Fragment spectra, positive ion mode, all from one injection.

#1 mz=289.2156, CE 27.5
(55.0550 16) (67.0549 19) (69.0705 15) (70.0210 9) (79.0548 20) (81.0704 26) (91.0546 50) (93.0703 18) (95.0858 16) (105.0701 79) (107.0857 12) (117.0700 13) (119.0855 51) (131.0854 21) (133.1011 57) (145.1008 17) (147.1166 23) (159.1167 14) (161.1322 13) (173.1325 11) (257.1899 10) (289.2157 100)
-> Composition C19H29O2+; not identified further.
Annotated peaks: 289.2157 C19H29O2+ precursor | 257.1899 C18H25O+ loss of CH4O | 173.1325 C13H17+ loss of C6H12O2 | 161.1322 C12H17+ loss of C7H12O2 | 159.1167 C12H15+ loss of C7H14O2 | 147.1166 C11H15+ loss of C8H14O2 | 145.1008 C11H13+ loss of C8H16O2 | 133.1011 C10H13+ loss of C9H16O2 | 131.0854 C10H11+ loss of C9H18O2 | 119.0855 C9H11+ loss of C10H18O2 | 117.0700 C9H9+ loss of C10H20O2 | 107.0857 C8H11+ loss of C11H18O2 | 105.0701 C8H9+ loss of C11H20O2 | 95.0858 C7H11+ loss of C12H18O2 | 93.0703 C7H9+ loss of C12H20O2 | 91.0546 C7H7+ loss of C12H22O2 | 81.0704 C6H9+ | 79.0548 C6H7+ | 69.0705 C5H9+ | 67.0549 C5H7+ | 55.0550 C4H7+

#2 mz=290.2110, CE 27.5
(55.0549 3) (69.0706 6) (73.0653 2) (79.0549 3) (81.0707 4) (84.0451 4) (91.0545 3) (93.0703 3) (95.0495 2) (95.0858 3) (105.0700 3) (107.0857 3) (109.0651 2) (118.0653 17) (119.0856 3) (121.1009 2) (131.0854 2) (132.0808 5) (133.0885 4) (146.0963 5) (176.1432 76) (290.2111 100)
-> Composition C18H28NO2+; not identified further. Class: Pyridines and derivatives.
Annotated peaks: 290.2111 C18H28NO2+ precursor | 176.1432 C12H18N+ loss of C6H10O2 | 146.0963 C10H12N+ loss of C8H16O2 | 132.0808 C9H10N+ loss of C9H18O2 | 119.0856 C9H11+ loss of C9H17NO2 | 118.0653 C8H8N+ loss of C10H20O2 | 107.0857 C8H11+ loss of C10H17NO2 | 93.0703 C7H9+ loss of C11H19NO2 | 91.0545 C7H7+ loss of C11H21NO2 | 84.0451 C4H6NO+ | 81.0707 C6H9+ | 79.0549 C6H7+ | 69.0706 C5H9+

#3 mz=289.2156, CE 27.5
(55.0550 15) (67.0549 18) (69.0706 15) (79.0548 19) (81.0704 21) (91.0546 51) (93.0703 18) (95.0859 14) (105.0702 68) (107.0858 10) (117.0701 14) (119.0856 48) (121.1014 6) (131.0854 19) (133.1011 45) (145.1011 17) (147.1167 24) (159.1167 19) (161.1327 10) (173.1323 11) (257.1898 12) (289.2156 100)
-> Composition C19H29O2+; not identified further.
Annotated peaks: 289.2156 C19H29O2+ precursor | 257.1898 C18H25O+ loss of CH4O | 173.1323 C13H17+ loss of C6H12O2 | 161.1327 C12H17+ loss of C7H12O2 | 159.1167 C12H15+ loss of C7H14O2 | 147.1167 C11H15+ loss of C8H14O2 | 145.1011 C11H13+ loss of C8H16O2 | 133.1011 C10H13+ loss of C9H16O2 | 131.0854 C10H11+ loss of C9H18O2 | 121.1014 C9H13+ loss of C10H16O2 | 119.0856 C9H11+ loss of C10H18O2 | 117.0701 C9H9+ loss of C10H20O2 | 107.0858 C8H11+ loss of C11H18O2 | 105.0702 C8H9+ loss of C11H20O2 | 95.0859 C7H11+ loss of C12H18O2 | 93.0703 C7H9+ loss of C12H20O2 | 91.0546 C7H7+ loss of C12H22O2 | 81.0704 C6H9+ | 79.0548 C6H7+ | 69.0706 C5H9+ | 67.0549 C5H7+ | 55.0550 C4H7+

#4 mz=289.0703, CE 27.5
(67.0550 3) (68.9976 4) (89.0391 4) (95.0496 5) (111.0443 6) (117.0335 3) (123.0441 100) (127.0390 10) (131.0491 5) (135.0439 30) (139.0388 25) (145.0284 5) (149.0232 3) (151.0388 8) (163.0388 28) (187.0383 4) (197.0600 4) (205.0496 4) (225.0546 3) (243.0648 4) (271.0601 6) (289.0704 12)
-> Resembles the [M+H]+ spectrum of epicatechin (Oc1cc(O)c2c(c1)OC(c1ccc(O)c(O)c1)C(O)C2, m/z 291.0863); the precursor differs by -H2. Ion C15H13O6+, neutral C15H12O6. The formula is firmer than the structure.
Annotated peaks: 289.0704 C15H13O6+ precursor | 187.0383 C11H7O3+ loss of C4H6O3 | 163.0388 C9H7O3+ loss of C6H6O3 | 145.0284 C9H5O2+ loss of C6H8O4 | 139.0388 C7H7O3+ loss of C8H6O3 | 135.0439 C8H7O2+ loss of C7H6O4 | 131.0491 C9H7O+ loss of C6H6O5 | 127.0390 C6H7O3+ loss of C9H6O3 | 123.0441 C7H7O2+ loss of C8H6O4 | 117.0335 C8H5O+ loss of C7H8O5 | 111.0443 C6H7O2+ loss of C9H6O4 | 95.0496 C6H7O+ loss of C9H6O5 | 89.0391 C7H5+ | 68.9976 C3HO2+ | 67.0550 C5H7+

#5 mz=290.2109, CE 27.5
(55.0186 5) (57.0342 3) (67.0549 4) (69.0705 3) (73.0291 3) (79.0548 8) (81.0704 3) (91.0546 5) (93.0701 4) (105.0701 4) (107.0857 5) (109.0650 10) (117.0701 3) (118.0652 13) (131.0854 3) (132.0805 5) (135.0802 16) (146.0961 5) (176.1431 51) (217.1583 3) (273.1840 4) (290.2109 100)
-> Composition C18H28NO2+; not identified further.
Annotated peaks: 290.2109 C18H28NO2+ precursor | 217.1583 C15H21O+ loss of C3H7NO | 176.1431 C12H18N+ loss of C6H10O2 | 146.0961 C10H12N+ loss of C8H16O2 | 135.0802 C9H11O+ loss of C9H17NO | 132.0805 C9H10N+ loss of C9H18O2 | 131.0854 C10H11+ loss of C8H17NO2 | 118.0652 C8H8N+ loss of C10H20O2 | 117.0701 C9H9+ loss of C9H19NO2 | 109.0650 C7H9O+ loss of C11H19NO | 107.0857 C8H11+ loss of C10H17NO2 | 105.0701 C8H9+ loss of C10H19NO2 | 93.0701 C7H9+ loss of C11H19NO2 | 91.0546 C7H7+ loss of C11H21NO2 | 81.0704 C6H9+ | 79.0548 C6H7+ | 73.0291 C3H5O2+ | 69.0705 C5H9+ | 67.0549 C5H7+ | 57.0342 C3H5O+ | 55.0186 C3H3O+

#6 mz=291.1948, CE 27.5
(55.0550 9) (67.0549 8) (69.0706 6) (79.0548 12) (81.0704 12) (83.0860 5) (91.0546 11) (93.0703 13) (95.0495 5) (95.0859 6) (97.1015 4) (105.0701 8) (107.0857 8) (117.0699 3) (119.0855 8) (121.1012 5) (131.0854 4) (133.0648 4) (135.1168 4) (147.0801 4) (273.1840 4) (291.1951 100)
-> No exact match. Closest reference: FA 18:4 ([M+H]+ 277.2162), shifted by +13.9793 (+O -H2). So [M+H]+ of C18H26O3. Probably CH2 oxidized to a carbonyl; the site is not known. The link is tentative.
Annotated peaks: 291.1951 C18H27O3+ precursor | 147.0801 C10H11O+ loss of C8H16O2 | 135.1168 C10H15+ loss of C8H12O3 | 133.0648 C9H9O+ loss of C9H18O2 | 131.0854 C10H11+ loss of C8H16O3 | 121.1012 C9H13+ loss of C9H14O3 | 119.0855 C9H11+ loss of C9H16O3 | 117.0699 C9H9+ loss of C9H18O3 | 107.0857 C8H11+ loss of C10H16O3 | 105.0701 C8H9+ loss of C10H18O3 | 97.1015 C7H13+ loss of C11H14O3 | 95.0859 C7H11+ loss of C11H16O3 | 95.0495 C6H7O+ loss of C12H20O2 | 93.0703 C7H9+ loss of C11H18O3 | 91.0546 C7H7+ | 83.0860 C6H11+ | 81.0704 C6H9+ | 79.0548 C6H7+ | 69.0706 C5H9+ | 67.0549 C5H7+ | 55.0550 C4H7+

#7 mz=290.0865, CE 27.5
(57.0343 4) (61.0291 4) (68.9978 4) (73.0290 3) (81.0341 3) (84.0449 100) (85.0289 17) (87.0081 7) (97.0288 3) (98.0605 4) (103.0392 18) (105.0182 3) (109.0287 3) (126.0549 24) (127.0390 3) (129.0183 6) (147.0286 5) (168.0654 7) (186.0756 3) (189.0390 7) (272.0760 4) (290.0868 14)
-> Composition C11H16NO8+; not identified further.
Annotated peaks: 290.0868 C11H16NO8+ precursor | 272.0760 C11H14NO7+ loss of H2O | 189.0390 C7H9O6+ loss of C4H7NO2 | 168.0654 C8H10NO3+ loss of C3H6O5 | 147.0286 C5H7O5+ loss of C6H9NO3 | 129.0183 C5H5O4+ loss of C6H11NO4 | 126.0549 C6H8NO2+ loss of C5H8O6 | 103.0392 C4H7O3+ loss of C7H9NO5 | 87.0081 C3H3O3+ | 85.0289 C4H5O2+ | 84.0449 C4H6NO+ | 68.9978 C3HO2+ | 61.0291 C2H5O2+

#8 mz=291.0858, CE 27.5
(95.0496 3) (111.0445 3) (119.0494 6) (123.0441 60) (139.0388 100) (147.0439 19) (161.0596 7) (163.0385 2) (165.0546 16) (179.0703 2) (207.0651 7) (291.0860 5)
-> Putatively epicatechin (C15H14O6, [M+H]+): Oc1cc(O)c2c(c1)OC(c1ccc(O)c(O)c1)C(O)C2 The spectrum does not separate it from 3`,4,4`,5,7-Pentahydroxyflavan (Oc1cc(O)c2c(c1)OC(c1ccc(O)c(O)c1)CC2O). (Phenylpropanoids and polyketides > Flavonoids).
Annotated peaks: 291.0860 C15H15O6+ precursor | 207.0651 C11H11O4+ loss of C4H4O2 | 179.0703 C10H11O3+ loss of C5H4O3 | 165.0546 C9H9O3+ loss of C6H6O3 | 163.0385 C9H7O3+ loss of C6H8O3 | 161.0596 C10H9O2+ loss of C5H6O4 | 147.0439 C9H7O2+ loss of C6H8O4 | 139.0388 C7H7O3+ loss of C8H8O3 | 123.0441 C7H7O2+ loss of C8H8O4 | 119.0494 C8H7O+ loss of C7H8O5 | 111.0445 C6H7O2+ loss of C9H8O4 | 95.0496 C6H7O+ loss of C9H8O5

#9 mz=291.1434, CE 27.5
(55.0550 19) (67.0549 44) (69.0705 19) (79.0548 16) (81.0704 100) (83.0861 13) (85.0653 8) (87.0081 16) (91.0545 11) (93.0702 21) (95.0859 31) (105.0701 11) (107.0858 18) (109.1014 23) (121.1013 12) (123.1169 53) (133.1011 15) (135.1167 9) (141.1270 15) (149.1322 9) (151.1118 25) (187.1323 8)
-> C13H23O7+; most likely C13H22O7 as [M+H]+. No structure assigned.
Annotated peaks: 187.1323 C10H19O3+ loss of C3H4O4 | 151.1118 C10H15O+ loss of C3H8O6 | 149.1322 C11H17+ loss of C2H6O7 | 141.1270 C9H17O+ loss of C4H6O6 | 135.1167 C10H15+ loss of C3H8O7 | 133.1011 C10H13+ loss of C3H10O7 | 123.1169 C9H15+ loss of C4H8O7 | 121.1013 C9H13+ loss of C4H10O7 | 109.1014 C8H13+ loss of C5H10O7 | 107.0858 C8H11+ loss of C5H12O7 | 105.0701 C8H9+ loss of C5H14O7 | 95.0859 C7H11+ loss of C6H12O7 | 93.0702 C7H9+ loss of C6H14O7 | 91.0545 C7H7+ | 87.0081 C3H3O3+ | 85.0653 C5H9O+ | 83.0861 C6H11+ | 81.0704 C6H9+ | 79.0548 C6H7+ | 69.0705 C5H9+ | 67.0549 C5H7+ | 55.0550 C4H7+

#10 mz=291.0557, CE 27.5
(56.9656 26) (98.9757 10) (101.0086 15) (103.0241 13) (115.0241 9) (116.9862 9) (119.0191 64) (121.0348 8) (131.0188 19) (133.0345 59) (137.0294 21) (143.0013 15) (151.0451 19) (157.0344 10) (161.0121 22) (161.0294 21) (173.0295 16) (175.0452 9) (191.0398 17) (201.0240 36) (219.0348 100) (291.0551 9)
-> Not annotated.

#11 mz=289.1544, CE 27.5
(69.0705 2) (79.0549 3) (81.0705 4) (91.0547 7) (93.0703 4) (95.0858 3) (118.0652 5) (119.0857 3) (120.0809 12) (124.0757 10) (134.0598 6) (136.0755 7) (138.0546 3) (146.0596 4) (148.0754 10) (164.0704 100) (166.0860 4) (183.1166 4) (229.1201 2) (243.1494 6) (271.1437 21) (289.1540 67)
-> Composition C16H21N2O3+; not identified further.
Annotated peaks: 289.1540 C16H21N2O3+ precursor | 271.1437 C16H19N2O2+ loss of H2O | 243.1494 C15H19N2O+ loss of CH2O2 | 183.1166 C14H15+ loss of C2H6N2O3 | 164.0704 C9H10NO2+ loss of C7H11NO | 148.0754 C9H10NO+ loss of C7H11NO2 | 146.0596 C9H8NO+ loss of C7H13NO2 | 136.0755 C8H10NO+ loss of C8H11NO2 | 134.0598 C8H8NO+ loss of C8H13NO2 | 124.0757 C7H10NO+ loss of C9H11NO2 | 120.0809 C8H10N+ loss of C8H11NO3 | 118.0652 C8H8N+ loss of C8H13NO3 | 93.0703 C7H9+ loss of C9H12N2O3 | 91.0547 C7H7+ loss of C9H14N2O3 | 81.0705 C6H9+

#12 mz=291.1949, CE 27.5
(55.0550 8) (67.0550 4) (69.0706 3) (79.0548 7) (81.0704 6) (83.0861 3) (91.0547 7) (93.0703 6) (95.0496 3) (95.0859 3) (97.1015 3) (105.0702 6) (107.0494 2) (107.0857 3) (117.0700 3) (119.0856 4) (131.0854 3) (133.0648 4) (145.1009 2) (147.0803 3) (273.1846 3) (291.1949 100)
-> Composition C18H27O3+; not identified further.
Annotated peaks: 291.1949 C18H27O3+ precursor | 273.1846 C18H25O2+ loss of H2O | 147.0803 C10H11O+ loss of C8H16O2 | 145.1009 C11H13+ loss of C7H14O3 | 133.0648 C9H9O+ loss of C9H18O2 | 131.0854 C10H11+ loss of C8H16O3 | 119.0856 C9H11+ loss of C9H16O3 | 117.0700 C9H9+ loss of C9H18O3 | 107.0857 C8H11+ loss of C10H16O3 | 107.0494 C7H7O+ loss of C11H20O2 | 105.0702 C8H9+ loss of C10H18O3 | 97.1015 C7H13+ loss of C11H14O3 | 95.0859 C7H11+ loss of C11H16O3 | 95.0496 C6H7O+ loss of C12H20O2 | 93.0703 C7H9+ loss of C11H18O3 | 91.0547 C7H7+ | 83.0861 C6H11+ | 81.0704 C6H9+ | 79.0548 C6H7+ | 69.0706 C5H9+ | 67.0550 C5H7+ | 55.0550 C4H7+

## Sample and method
Organism listed for the study: Bombax ceiba
Mass spectrometer: Q Exactive
Title: Reference metabolome of Bombax ceiba, several tissues, redundant spectra removed
